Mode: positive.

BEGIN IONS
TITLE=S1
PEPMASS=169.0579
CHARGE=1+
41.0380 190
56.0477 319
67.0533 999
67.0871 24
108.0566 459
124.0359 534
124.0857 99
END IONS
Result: Ion formula C5H10N2NaO3+; adduct and structure open. Another ion of the same compound would help confirm this. Estimated probability 0.97. Retention time: 2278 s.

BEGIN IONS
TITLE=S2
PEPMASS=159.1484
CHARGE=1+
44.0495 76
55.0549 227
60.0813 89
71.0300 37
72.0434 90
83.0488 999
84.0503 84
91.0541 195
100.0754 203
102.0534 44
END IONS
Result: Peaks explained: 100.0754 C5H10NO+, 83.0488 C5H7O+, 55.0549 C4H7+. Ion formula C8H19N2O+; adduct and structure open. Estimated probability 1.00. Retention time: 2379 s.
Possible structures for C8H19N2O [M]+ (probability): CC(CC(N)=O)C[N+](C)(C)C (in silico), p=0.15 | (5-amino-5-oxopentyl)-trimethylazanium, C[N+](C)(C)CCCCC(N)=O, p=0.09 | (5-amino-5-oxopentan-2-yl)-trimethylazanium, CC(CCC(N)=O)[N+](C)(C)C, p=0.04 | other, p=0.72

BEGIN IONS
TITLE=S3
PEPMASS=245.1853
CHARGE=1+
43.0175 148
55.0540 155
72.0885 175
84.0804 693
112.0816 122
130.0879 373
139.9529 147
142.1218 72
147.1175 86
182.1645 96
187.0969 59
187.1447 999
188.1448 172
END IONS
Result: Fragment formulas: 187.1447 C9H19N2O2+, 84.0804 C5H10N+, 55.0540 C4H7+, 43.0175 C2H3O+. C12H25N2O3+; most likely C12H24N2O3 as [M+H]+. No structure assigned. Likely class: Carboxylic acids and derivatives. Estimated probability 0.95. Retention time: 2435 s.
Possible structures for C12H24N2O3 [M+H]+ (probability): CC(=O)CC(C)(C)NCCCCC(N)C(=O)O (in silico), p=0.13 | other, p=0.87

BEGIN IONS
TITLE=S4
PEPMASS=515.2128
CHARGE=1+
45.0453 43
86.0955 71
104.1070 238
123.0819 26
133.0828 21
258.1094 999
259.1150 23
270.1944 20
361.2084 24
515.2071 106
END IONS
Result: Peaks explained: 258.1094 C8H21NO6P+, 104.1070 C5H14NO+, 86.0955 C5H12N+. Ion formula C16H41N2O12P2+; adduct and structure open. Likely class: Glycerophospholipids. Estimated probability 0.96. Retention time: 2463 s.

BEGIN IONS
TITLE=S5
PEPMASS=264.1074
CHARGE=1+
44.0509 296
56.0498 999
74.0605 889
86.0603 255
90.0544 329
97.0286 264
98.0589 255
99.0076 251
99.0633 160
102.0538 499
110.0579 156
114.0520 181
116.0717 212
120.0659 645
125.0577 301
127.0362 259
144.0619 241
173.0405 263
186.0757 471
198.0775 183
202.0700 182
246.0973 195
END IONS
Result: Peaks explained: 120.0659 C4H10NO3+, 74.0605 C3H8NO+, 56.0498 C3H6N+. Ion formula probably C10H18NO7+. Estimated probability 0.81. Retention time: 2483 s.

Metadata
Organism or sample type: Homo sapiens
Acquired on: 6545 Q-TOF LC/MS
Title: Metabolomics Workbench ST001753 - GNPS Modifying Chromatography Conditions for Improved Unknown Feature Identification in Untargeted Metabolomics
Keywords: GNPS
MassIVE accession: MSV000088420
